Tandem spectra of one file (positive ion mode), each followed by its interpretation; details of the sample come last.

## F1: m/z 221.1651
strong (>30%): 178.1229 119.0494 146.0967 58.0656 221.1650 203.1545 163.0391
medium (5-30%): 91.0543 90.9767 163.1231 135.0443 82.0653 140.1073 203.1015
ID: Likely formula C13H20N2O ([M+H]+, ion C13H21N2O+). Retention time: 2.0 min.
Assigned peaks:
221.1650 C13H21N2O+ precursor
203.1545 C13H19N2+ (loss of H2O)
178.1229 C11H16NO+ (loss of C2H5N)
163.1231 C10H15N2+ (loss of C3H6O)
146.0967 C10H12N+ (loss of C3H9NO)
140.1073 C8H14NO+ (loss of C5H7N)
119.0494 C8H7O+ (loss of C5H14N2)
91.0543 C7H7+ (loss of C6H14N2O)
82.0653 C5H8N+ (loss of C8H13NO)
58.0656 C3H8N+ (loss of C10H13NO)

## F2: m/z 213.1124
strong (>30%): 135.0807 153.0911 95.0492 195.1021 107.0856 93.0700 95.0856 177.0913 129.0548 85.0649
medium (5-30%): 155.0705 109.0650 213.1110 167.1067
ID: Composition C11H17O4+; not identified further. Retention time: 2.1 min.
Assigned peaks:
213.1110 C11H17O4+ precursor
195.1021 C11H15O3+ (loss of H2O)
177.0913 C11H13O2+ (loss of 2 H2O)
167.1067 C10H15O2+ (loss of CH2O2)
155.0705 C8H11O3+ (loss of C3H6O)
153.0911 C9H13O2+ (loss of C2H4O2)
135.0807 C9H11O+ (loss of C2H6O3)
129.0548 C6H9O3+ (loss of C5H8O)
109.0650 C7H9O+ (loss of C4H8O3)
107.0856 C8H11+ (loss of C3H6O4)
95.0856 C7H11+ (loss of C4H6O4)
95.0492 C6H7O+ (loss of C5H10O3)
93.0700 C7H9+ (loss of C4H8O4)
85.0649 C5H9O+ (loss of C6H8O3)

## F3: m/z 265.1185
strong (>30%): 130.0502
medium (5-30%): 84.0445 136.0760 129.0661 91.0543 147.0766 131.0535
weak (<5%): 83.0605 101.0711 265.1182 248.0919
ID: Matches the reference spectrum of Phenylacetylglutamine. Formula C13H16N2O4, ion [M+H]+, structure NC(=O)CCC(NC(=O)Cc1ccccc1)C(=O)O. Retention time: 2.1 min.
Assigned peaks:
265.1182 C13H17N2O4+ precursor
248.0919 C13H14NO4+ (loss of NH3)
147.0766 C5H11N2O3+ (loss of C8H6O)
136.0760 C8H10NO+ (loss of C5H7NO3)
130.0502 C5H8NO3+ (loss of C8H9NO)
129.0661 C5H9N2O2+ (loss of C8H8O2)
101.0711 C4H9N2O+ (loss of C9H8O3)
91.0543 C7H7+ benzyl/tropylium
84.0445 C4H6NO+ (loss of C9H11NO3)
83.0605 C4H7N2+ (loss of C9H10O4)

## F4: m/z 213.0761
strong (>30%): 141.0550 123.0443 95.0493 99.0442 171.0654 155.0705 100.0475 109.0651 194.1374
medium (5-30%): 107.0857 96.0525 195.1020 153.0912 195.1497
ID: Likely formula C10H12O5 ([M+H]+, ion C10H13O5+). Retention time: 2.1 min.
Structure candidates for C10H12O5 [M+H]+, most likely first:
(4-hydroxy-3-methoxyphenyl) 2-hydroxypropanoate, COc1cc(OC(=O)C(C)O)ccc1O: 0.15
Danielone, COc1cc(C(=O)CO)cc(OC)c1O: 0.11
other: 0.74
Assigned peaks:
171.0654 C8H11O4+ (loss of C2H2O)
155.0705 C8H11O3+ (loss of C2H2O2)
141.0550 C7H9O3+ (loss of C3H4O2)
123.0443 C7H7O2+ (loss of C3H6O3)
109.0651 C7H9O+ (loss of C3H4O4)
107.0857 C8H11+ (loss of C2H2O5)
99.0442 C5H7O2+ (loss of C5H6O3)
95.0493 C6H7O+ (loss of C4H6O4)

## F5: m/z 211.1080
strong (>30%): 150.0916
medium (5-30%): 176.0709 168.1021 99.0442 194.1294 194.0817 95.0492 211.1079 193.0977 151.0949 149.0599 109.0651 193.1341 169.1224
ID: Composition C10H15N2O3+; not identified further. Retention time: 2.2 min.
Assigned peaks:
211.1079 C10H15N2O3+ precursor
194.0817 C10H12NO3+ (loss of NH3)
193.0977 C10H13N2O2+ (loss of H2O)
176.0709 C10H10NO2+ (loss of H2O + NH3)
168.1021 C9H14NO2+ (loss of HNCO)
150.0916 C9H12NO+ (loss of CH3NO2)
149.0599 C9H9O2+ (loss of CH6N2O)
109.0651 C7H9O+ (loss of C3H6N2O2)
99.0442 C5H7O2+ (loss of C5H8N2O)
95.0492 C6H7O+ (loss of C4H8N2O2)

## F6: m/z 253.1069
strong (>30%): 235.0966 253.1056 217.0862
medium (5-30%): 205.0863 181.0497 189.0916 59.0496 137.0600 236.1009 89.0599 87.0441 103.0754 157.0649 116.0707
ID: Likely formula C13H16O5 ([M+H]+, ion C13H17O5+). Retention time: 2.2 min.
Assigned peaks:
253.1056 C13H17O5+ precursor
235.0966 C13H15O4+ (loss of H2O)
217.0862 C13H13O3+ (loss of 2 H2O)
205.0863 C12H13O3+ (loss of CH4O2)
189.0916 C12H13O2+ (loss of CH2O2 + H2O)
181.0497 C9H9O4+ (loss of C4H8O)
157.0649 C11H9O+ (loss of C2H8O4)
137.0600 C8H9O2+ (loss of C5H8O3)
103.0754 C5H11O2+ (loss of C8H6O3)
89.0599 C4H9O2+ (loss of C9H8O3)
87.0441 C4H7O2+ (loss of C9H10O3)
59.0496 C3H7O+ (loss of C10H10O4)

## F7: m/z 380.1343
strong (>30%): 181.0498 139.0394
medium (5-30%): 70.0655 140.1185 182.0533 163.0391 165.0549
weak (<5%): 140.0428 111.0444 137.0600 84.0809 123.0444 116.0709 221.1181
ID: Likely formula C18H18O8 ([M+NH4]+, ion C18H22NO8+). Retention time: 2.2 min.
Assigned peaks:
181.0498 C9H9O4+ (loss of C9H13NO4)
165.0549 C9H9O3+
163.0391 C9H7O3+
139.0394 C7H7O3+

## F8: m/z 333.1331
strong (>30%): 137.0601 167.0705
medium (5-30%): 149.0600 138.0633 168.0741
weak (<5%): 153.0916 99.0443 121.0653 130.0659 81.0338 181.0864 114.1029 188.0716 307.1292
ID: Composition C18H21O6+; not identified further. Retention time: 2.2 min.
Assigned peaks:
167.0705 C9H11O3+ (loss of C9H10O3)
153.0916 C9H13O2+ (loss of C9H8O4)
149.0600 C9H9O2+ (loss of C9H12O4)
137.0601 C8H9O2+ (loss of C10H12O4)

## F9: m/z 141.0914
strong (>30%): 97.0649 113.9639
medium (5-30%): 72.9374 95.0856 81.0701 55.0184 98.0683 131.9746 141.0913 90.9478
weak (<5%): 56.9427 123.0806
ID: Composition C8H13O2+; not identified further. Retention time: 2.2 min.
Structure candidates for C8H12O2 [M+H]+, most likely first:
ethenyl hex-2-enoate, C=COC(=O)C=CCCC: 0.23
6-ethenoxyhex-1-en-3-one, C=COCCCC(=O)C=C: 0.07
CCCC=CC(=O)CC=O (in silico): 0.05
5-oxooct-6-enal, CC=CC(=O)CCCC=O: 0.04
ethenyl 4-methylpent-2-enoate, C=COC(=O)C=CC(C)C: 0.04
other: 0.57
Assigned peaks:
141.0913 C8H13O2+ precursor
123.0806 C8H11O+ (loss of H2O)
97.0649 C6H9O+ (loss of C2H4O)
95.0856 C7H11+ (loss of CH2O2)
81.0701 C6H9+ (loss of C2H4O2)
55.0184 C3H3O+ (loss of C5H10O)

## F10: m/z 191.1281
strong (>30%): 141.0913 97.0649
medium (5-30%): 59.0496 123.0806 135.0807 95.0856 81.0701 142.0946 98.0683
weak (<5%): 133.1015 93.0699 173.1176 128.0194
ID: Likely formula C9H18O4 ([M+H]+, ion C9H19O4+). Retention time: 2.2 min.
Structure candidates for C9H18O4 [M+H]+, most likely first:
2-(methoxymethyl)-4,6-dimethyloxane-3,5-diol, COCC1OC(C)C(O)C(C)C1O: 0.04
methyl (6S)-6,8-dihydroxyoctanoate, COC(=O)CCCCC(O)CCO: 0.04
2-(methoxymethyl)-5,6-dimethyloxane-3,4-diol, COCC1OC(C)C(C)C(O)C1O: 0.04
other: 0.88
Assigned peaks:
141.0913 C8H13O2+ (loss of CH6O2)
123.0806 C8H11O+ (loss of CH8O3)
97.0649 C6H9O+ (loss of C3H10O3)
95.0856 C7H11+ (loss of C2H8O4)
81.0701 C6H9+ (loss of C3H10O4)
59.0496 C3H7O+ (loss of C6H12O3)

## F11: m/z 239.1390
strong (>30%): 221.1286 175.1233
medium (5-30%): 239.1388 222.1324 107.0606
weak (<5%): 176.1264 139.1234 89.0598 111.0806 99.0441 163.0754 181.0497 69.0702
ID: Likely formula C12H18N2O3 ([M+H]+, ion C12H19N2O3+). Likely class: Carboxylic acids and derivatives. Retention time: 2.2 min.
Assigned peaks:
239.1388 C12H19N2O3+ precursor
221.1286 C12H17N2O2+ (loss of H2O)
175.1233 C11H15N2+ (loss of CH2O2 + H2O)
107.0606 C6H7N2+ (loss of C6H12O3)

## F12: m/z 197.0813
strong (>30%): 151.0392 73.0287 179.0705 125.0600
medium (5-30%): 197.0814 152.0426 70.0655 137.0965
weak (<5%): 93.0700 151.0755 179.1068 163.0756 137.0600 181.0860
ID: Likely formula C10H12O4 ([M+H]+, ion C10H13O4+). Retention time: 2.2 min.
Structure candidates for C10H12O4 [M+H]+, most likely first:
beta-Hydroxypropiovanillone, COc1cc(C(=O)CCO)ccc1O: 0.12
other: 0.88
Assigned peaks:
197.0814 C10H13O4+ precursor
179.0705 C10H11O3+ (loss of H2O)
151.0392 C8H7O3+ (loss of C2H6O)
125.0600 C7H9O2+ (loss of C3H4O2)
93.0700 C7H9+ (loss of C3H4O4)
73.0287 C3H5O2+ (loss of C7H8O2)

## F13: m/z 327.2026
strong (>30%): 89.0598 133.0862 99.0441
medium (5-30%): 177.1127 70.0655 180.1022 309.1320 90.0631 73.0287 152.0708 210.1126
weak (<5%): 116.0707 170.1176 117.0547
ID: [M+H]+ of C14H30O8: heptaethylene glycol, OCCOCCOCCOCCOCCOCCOCCO. Retention time: 2.3 min.
Structure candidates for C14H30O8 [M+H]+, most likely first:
heptaethylene glycol, OCCOCCOCCOCCOCCOCCOCCO: 0.94
other: 0.06
Assigned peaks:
177.1127 C8H17O4+ (loss of C6H14O4)
133.0862 C6H13O3+ (loss of C8H18O5)
117.0547 C5H9O3+
99.0441 C5H7O2+
89.0598 C4H9O2+
73.0287 C3H5O2+

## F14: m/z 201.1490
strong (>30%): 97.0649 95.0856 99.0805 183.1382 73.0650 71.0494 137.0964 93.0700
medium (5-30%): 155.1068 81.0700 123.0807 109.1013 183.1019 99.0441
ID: Composition C11H21O3+; not identified further. Retention time: 2.3 min.
Assigned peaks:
183.1382 C11H19O2+ (loss of H2O)
155.1068 C9H15O2+ (loss of C2H6O)
137.0964 C9H13O+ (loss of C2H8O2)
123.0807 C8H11O+ (loss of C3H10O2)
109.1013 C8H13+ (loss of C3H8O3)
99.0805 C6H11O+ (loss of C5H10O2)
99.0441 C5H7O2+ (loss of C6H14O)
97.0649 C6H9O+ (loss of C5H12O2)
95.0856 C7H11+ (loss of C4H10O3)
93.0700 C7H9+ (loss of C4H12O3)
81.0700 C6H9+ (loss of C5H12O3)
73.0650 C4H9O+ (loss of C7H12O2)
71.0494 C4H7O+ (loss of C7H14O2)

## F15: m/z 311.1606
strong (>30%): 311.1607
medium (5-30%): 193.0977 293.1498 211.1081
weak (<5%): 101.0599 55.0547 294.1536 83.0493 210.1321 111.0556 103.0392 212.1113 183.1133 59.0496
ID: Ion formula probably C15H23N2O5+. Retention time: 2.3 min.
Structure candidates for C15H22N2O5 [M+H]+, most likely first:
5-[[3-(4-carboxybutoxy)-2-pyridinyl]amino]pentanoic acid, O=C(O)CCCCNc1ncccc1OCCCCC(=O)O: 0.31
O=C(O)CCCCN(CCCCC(=O)O)c1ncccc1O (in silico): 0.03
other: 0.66
Assigned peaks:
311.1607 C15H23N2O5+ precursor
293.1498 C15H21N2O4+ (loss of H2O)
211.1081 C10H15N2O3+ (loss of C5H8O2)
193.0977 C10H13N2O2+ (loss of C5H10O3)
183.1133 C9H15N2O2+ (loss of C6H8O3)
111.0556 C5H7N2O+
103.0392 C4H7O3+
101.0599 C5H9O2+
83.0493 C5H7O+
59.0496 C3H7O+
55.0547 C4H7+

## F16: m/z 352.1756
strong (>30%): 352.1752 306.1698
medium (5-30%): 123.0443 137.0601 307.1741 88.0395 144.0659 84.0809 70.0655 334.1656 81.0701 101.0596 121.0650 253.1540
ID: Likely formula C18H25NO6 ([M+H]+, ion C18H26NO6+). Retention time: 2.4 min.
Structure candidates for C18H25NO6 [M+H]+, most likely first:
3-[bis[(E)-hex-4-enoyl]amino]-4-ethenoxy-4-oxobutanoic acid, C=COC(=O)C(CC(=O)O)N(C(=O)CCC=CC)C(=O)CCC=CC: 0.05
Demethyl-harzianic acid, CCCC=CC=CC(O)=C1C(=O)NC(CC(O)(C(=O)O)C(C)C)C1=O: 0.05
other: 0.90
Assigned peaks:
352.1752 C18H26NO6+ precursor
334.1656 C18H24NO5+ (loss of H2O)
306.1698 C17H24NO4+ (loss of CH2O2)
144.0659 C6H10NO3+
137.0601 C8H9O2+
123.0443 C7H7O2+
121.0650 C8H9O+
101.0596 C5H9O2+
88.0395 C3H6NO2+
84.0809 C5H10N+
81.0701 C6H9+
70.0655 C4H8N+

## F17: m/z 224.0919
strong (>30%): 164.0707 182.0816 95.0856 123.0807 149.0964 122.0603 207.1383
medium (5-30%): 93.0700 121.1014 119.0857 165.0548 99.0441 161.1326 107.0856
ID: Likely formula C11H13NO4 ([M+H]+, ion C11H14NO4+). Retention time: 2.4 min.
Assigned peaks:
182.0816 C9H12NO3+ (loss of C2H2O)
165.0548 C9H9O3+ (loss of C2H5NO)
164.0707 C9H10NO2+ (loss of C2H4O2)
149.0964 C10H13O+ (loss of CHNO3)
123.0807 C8H11O+ (loss of C3H3NO3)
122.0603 C7H8NO+ (loss of C4H6O3)
121.1014 C9H13+ (loss of C2HNO4)
119.0857 C9H11+ (loss of C2H3NO4)
107.0856 C8H11+ (loss of C3H3NO4)
99.0441 C5H7O2+ (loss of C6H7NO2)
95.0856 C7H11+ (loss of C4H3NO4)
93.0700 C7H9+ (loss of C4H5NO4)

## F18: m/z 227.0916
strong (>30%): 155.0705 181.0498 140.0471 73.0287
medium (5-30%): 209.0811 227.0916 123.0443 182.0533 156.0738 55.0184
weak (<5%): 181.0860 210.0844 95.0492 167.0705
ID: Likely formula C11H14O5 ([M+H]+, ion C11H15O5+). Retention time: 2.4 min.
Structure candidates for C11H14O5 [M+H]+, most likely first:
COc1cc(C(=O)CCO)cc(OC)c1O: 0.44
COc1cc(C(=O)CCO)cc(CO)c1O: 0.03
other: 0.53
Assigned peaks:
227.0916 C11H15O5+ precursor
209.0811 C11H13O4+ (loss of H2O)
181.0860 C10H13O3+ (loss of CH2O2)
181.0498 C9H9O4+ (loss of C2H6O)
155.0705 C8H11O3+ (loss of C3H4O2)
140.0471 C7H8O3+•
123.0443 C7H7O2+ (loss of C4H8O3)
95.0492 C6H7O+ (loss of C5H8O4)
73.0287 C3H5O2+ (loss of C8H10O3)
55.0184 C3H3O+ (loss of C8H12O4)

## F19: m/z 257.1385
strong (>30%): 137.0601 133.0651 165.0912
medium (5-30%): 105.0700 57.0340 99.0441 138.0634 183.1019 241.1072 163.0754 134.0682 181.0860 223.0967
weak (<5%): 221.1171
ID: Composition C13H21O5+; not identified further. Retention time: 2.4 min.
Assigned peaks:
241.1072 C12H17O5+ (loss of CH4)
223.0967 C12H15O4+ (loss of CH6O)
221.1171 C13H17O3+ (loss of 2 H2O)
183.1019 C10H15O3+ (loss of C3H6O2)
181.0860 C10H13O3+ (loss of C3H8O2)
165.0912 C10H13O2+ (loss of C3H8O3)
163.0754 C10H11O2+ (loss of C3H10O3)
137.0601 C8H9O2+ (loss of C5H12O3)
133.0651 C9H9O+ (loss of C4H12O4)
105.0700 C8H9+ (loss of C5H12O5)
99.0441 C5H7O2+ (loss of C8H14O3)
57.0340 C3H5O+

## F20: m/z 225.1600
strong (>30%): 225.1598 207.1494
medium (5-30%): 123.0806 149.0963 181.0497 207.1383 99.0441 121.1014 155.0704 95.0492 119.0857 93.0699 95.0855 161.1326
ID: Ion formula probably C12H21N2O2+. Retention time: 2.4 min.
Assigned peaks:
225.1598 C12H21N2O2+ precursor
207.1494 C12H19N2O+ (loss of H2O)
149.0963 C10H13O+ (loss of C2H8N2O)
123.0806 C8H11O+ (loss of C4H10N2O)
121.1014 C9H13+ (loss of C3H8N2O2)
119.0857 C9H11+ (loss of C3H10N2O2)
99.0441 C5H7O2+ (loss of C7H14N2)
95.0855 C7H11+ (loss of C5H10N2O2)
95.0492 C6H7O+ (loss of C6H14N2O)
93.0699 C7H9+ (loss of C5H12N2O2)

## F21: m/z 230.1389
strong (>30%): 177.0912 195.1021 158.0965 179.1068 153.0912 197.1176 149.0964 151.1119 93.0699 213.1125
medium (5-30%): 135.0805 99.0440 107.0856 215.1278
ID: Composition C11H20NO4+; not identified further. Retention time: 2.4 min.
Assigned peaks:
213.1125 C11H17O4+ (loss of NH3)
195.1021 C11H15O3+ (loss of H2O + NH3)
177.0912 C11H13O2+ (loss of 2 H2O + NH3)
158.0965 C11H12N+ (loss of H8O4)
153.0912 C9H13O2+ (loss of C2H7NO2)
151.1119 C10H15O+ (loss of CH5NO3)
149.0964 C10H13O+ (loss of CH7NO3)
135.0805 C9H11O+ (loss of C2H9NO3)
107.0856 C8H11+ (loss of C3H9NO4)
99.0440 C5H7O2+ (loss of C6H13NO2)
93.0699 C7H9+ (loss of C4H11NO4)

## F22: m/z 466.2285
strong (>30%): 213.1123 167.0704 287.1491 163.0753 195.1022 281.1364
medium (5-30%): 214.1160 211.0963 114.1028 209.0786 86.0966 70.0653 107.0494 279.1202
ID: Likely formula C20H32O11 ([M+NH4]+, ion C20H36NO11+). Retention time: 2.5 min.
Structure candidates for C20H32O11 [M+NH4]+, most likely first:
COc1cc(CCCO)cc(OC)c1OC(CO)COC1OC(CO)C(O)C(O)C1O (in silico): 0.14
COc1cc(OC(CO)COC2OC(CO)C(O)C(O)C2O)c(OC)cc1CCCO: 0.06
other: 0.80
Assigned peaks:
287.1491 C14H23O6+ (loss of C6H13NO5)
213.1123 C11H17O4+
211.0963 C11H15O4+
195.1022 C11H15O3+
167.0704 C9H11O3+
163.0753 C10H11O2+
107.0494 C7H7O+

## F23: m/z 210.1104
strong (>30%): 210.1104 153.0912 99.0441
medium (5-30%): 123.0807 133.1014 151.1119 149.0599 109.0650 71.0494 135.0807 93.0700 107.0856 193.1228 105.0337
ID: Composition C9H17NNaO3+; not identified further. Another ion of the same compound would help confirm this. Retention time: 2.5 min.
Assigned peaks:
210.1104 C9H17NNaO3+ precursor
153.0912 C9H13O2+ (loss of H4NNaO)
135.0807 C9H11O+ (loss of H6NNaO2)
123.0807 C8H11O+ (loss of CH6NNaO2)
109.0650 C7H9O+ (loss of C2H8NNaO2)
107.0856 C8H11+ (loss of CH6NNaO3)
105.0337 C7H5O+ (loss of C2H12NNaO2)
99.0441 C5H7O2+ (loss of C4H10NNaO)
93.0700 C7H9+ (loss of C2H8NNaO3)
71.0494 C4H7O+ (loss of C5H10NNaO2)

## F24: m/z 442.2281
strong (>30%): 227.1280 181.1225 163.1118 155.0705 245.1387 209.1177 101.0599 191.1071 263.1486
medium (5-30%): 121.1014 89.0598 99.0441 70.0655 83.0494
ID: Likely formula C18H32O11 ([M+NH4]+, ion C18H36NO11+). Retention time: 2.5 min.
Assigned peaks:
263.1486 C12H23O6+ (loss of C6H13NO5)
245.1387 C12H21O5+ (loss of C6H15NO6)
227.1280 C12H19O4+
209.1177 C12H17O3+
191.1071 C12H15O2+
181.1225 C11H17O2+
163.1118 C11H15O+
155.0705 C8H11O3+
121.1014 C9H13+
101.0599 C5H9O2+
99.0441 C5H7O2+
89.0598 C4H9O2+
83.0494 C5H7O+

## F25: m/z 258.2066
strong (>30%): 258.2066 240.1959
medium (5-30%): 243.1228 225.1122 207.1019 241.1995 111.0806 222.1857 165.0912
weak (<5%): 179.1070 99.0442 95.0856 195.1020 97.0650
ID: Likely formula C14H27NO3 ([M+H]+, ion C14H28NO3+). Retention time: 2.6 min.
Assigned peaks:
258.2066 C14H28NO3+ precursor
240.1959 C14H26NO2+ (loss of H2O)
222.1857 C14H24NO+ (loss of 2 H2O)
111.0806 C7H11O+ (loss of C7H17NO2)
99.0442 C5H7O2+ (loss of C9H21NO)
97.0650 C6H9O+ (loss of C8H19NO2)
95.0856 C7H11+ (loss of C7H17NO3)

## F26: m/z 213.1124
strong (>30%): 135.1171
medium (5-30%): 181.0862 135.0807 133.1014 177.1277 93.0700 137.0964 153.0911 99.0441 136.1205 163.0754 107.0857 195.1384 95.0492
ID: Composition C11H17O4+; not identified further. Retention time: 2.6 min.
Assigned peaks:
181.0862 C10H13O3+ (loss of CH4O)
163.0754 C10H11O2+ (loss of CH6O2)
153.0911 C9H13O2+ (loss of C2H4O2)
137.0964 C9H13O+ (loss of C2H4O3)
135.1171 C10H15+ (loss of CH2O4)
135.0807 C9H11O+ (loss of C2H6O3)
133.1014 C10H13+ (loss of CH4O4)
107.0857 C8H11+ (loss of C3H6O4)
99.0441 C5H7O2+ (loss of C6H10O2)
95.0492 C6H7O+ (loss of C5H10O3)
93.0700 C7H9+ (loss of C4H8O4)

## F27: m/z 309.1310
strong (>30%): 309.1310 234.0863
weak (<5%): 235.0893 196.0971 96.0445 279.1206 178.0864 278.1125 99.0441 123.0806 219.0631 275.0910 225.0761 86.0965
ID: Likely formula C14H22O6 ([M+Na]+, ion C14H22NaO6+). Retention time: 2.6 min.
Structure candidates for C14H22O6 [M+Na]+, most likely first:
COc1cc(CCCO)cc(OC)c1OC(CO)CO: 0.31
other: 0.69
Assigned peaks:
309.1310 C14H22NaO6+ precursor
279.1206 C13H20NaO5+ (loss of CH2O)
234.0863 C11H15NaO4+•

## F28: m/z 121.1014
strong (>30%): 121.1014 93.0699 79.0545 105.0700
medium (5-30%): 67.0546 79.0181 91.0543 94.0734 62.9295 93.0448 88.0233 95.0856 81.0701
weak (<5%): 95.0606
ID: Composition C9H13+; not identified further. Retention time: 2.7 min.
Assigned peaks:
121.1014 C9H13+ precursor
105.0700 C8H9+ (loss of CH4)
95.0856 C7H11+ (loss of C2H2)
93.0699 C7H9+ (loss of C2H4)
91.0543 C7H7+ (loss of C2H6)
81.0701 C6H9+ (loss of C3H4)
79.0545 C6H7+ (loss of C3H6)
67.0546 C5H7+ (loss of C4H6)

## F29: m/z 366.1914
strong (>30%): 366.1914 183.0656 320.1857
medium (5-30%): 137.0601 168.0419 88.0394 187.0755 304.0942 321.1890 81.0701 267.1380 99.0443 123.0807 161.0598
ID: Composition C19H28NO6+; not identified further. Retention time: 2.7 min.
Assigned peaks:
366.1914 C19H28NO6+ precursor
320.1857 C18H26NO4+ (loss of CH2O2)
267.1380 C18H19O2+ (loss of CH9NO4)
187.0755 C12H11O2+ (loss of C7H17NO4)
183.0656 C9H11O4+ (loss of C10H17NO2)
168.0419 C8H8O4+•
161.0598 C10H9O2+
137.0601 C8H9O2+
123.0807 C8H11O+
99.0443 C5H7O2+
88.0394 C3H6NO2+
81.0701 C6H9+

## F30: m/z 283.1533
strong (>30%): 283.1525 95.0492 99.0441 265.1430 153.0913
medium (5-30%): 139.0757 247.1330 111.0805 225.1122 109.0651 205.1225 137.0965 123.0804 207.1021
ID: No confident match or formula. Retention time: 2.7 min.

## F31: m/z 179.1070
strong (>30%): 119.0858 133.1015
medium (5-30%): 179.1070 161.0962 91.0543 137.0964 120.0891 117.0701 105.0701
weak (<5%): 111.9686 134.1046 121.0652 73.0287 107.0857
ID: Composition C11H15O2+; not identified further. Retention time: 2.7 min.
Assigned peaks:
179.1070 C11H15O2+ precursor
161.0962 C11H13O+ (loss of H2O)
137.0964 C9H13O+ (loss of C2H2O)
133.1015 C10H13+ (loss of CH2O2)
119.0858 C9H11+ (loss of C2H4O2)
117.0701 C9H9+ (loss of C2H6O2)
105.0701 C8H9+ (loss of C3H6O2)
91.0543 C7H7+ (loss of C4H8O2)

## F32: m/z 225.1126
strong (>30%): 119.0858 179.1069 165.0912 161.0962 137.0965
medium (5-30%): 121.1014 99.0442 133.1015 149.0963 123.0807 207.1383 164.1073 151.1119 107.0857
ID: Composition C12H17O4+; not identified further. Retention time: 2.7 min.
Assigned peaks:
179.1069 C11H15O2+ (loss of CH2O2)
165.0912 C10H13O2+ (loss of C2H4O2)
161.0962 C11H13O+ (loss of CH2O2 + H2O)
151.1119 C10H15O+ (loss of C2H2O3)
149.0963 C10H13O+ (loss of C2H4O3)
137.0965 C9H13O+ (loss of C3H4O3)
133.1015 C10H13+ (loss of C2H4O4)
123.0807 C8H11O+ (loss of C4H6O3)
121.1014 C9H13+ (loss of C3H4O4)
119.0858 C9H11+ (loss of C3H6O4)
107.0857 C8H11+ (loss of C4H6O4)
99.0442 C5H7O2+ (loss of C7H10O2)

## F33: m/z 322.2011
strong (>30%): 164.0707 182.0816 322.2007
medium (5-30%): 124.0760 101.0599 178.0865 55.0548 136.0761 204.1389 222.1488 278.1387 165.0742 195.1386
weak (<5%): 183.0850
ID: Composition C18H28NO4+; not identified further. Retention time: 2.7 min.
Assigned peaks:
322.2007 C18H28NO4+ precursor
278.1387 C15H20NO4+ (loss of C3H8)
222.1488 C13H20NO2+ (loss of C5H8O2)
204.1389 C13H18NO+ (loss of C5H10O3)
195.1386 C12H19O2+ (loss of C6H9NO2)
182.0816 C9H12NO3+ (loss of C9H16O)
178.0865 C10H12NO2+ (loss of C8H16O2)
164.0707 C9H10NO2+ (loss of C9H18O2)
136.0761 C8H10NO+ (loss of C10H18O3)
124.0760 C7H10NO+ (loss of C11H18O3)
101.0599 C5H9O2+
55.0548 C4H7+

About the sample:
Species: Homo sapiens
Instrument: Q Exactive
Study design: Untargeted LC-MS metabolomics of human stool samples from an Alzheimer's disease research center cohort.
Material: stool
Title: U19 Stanford ADRC Samples
Repository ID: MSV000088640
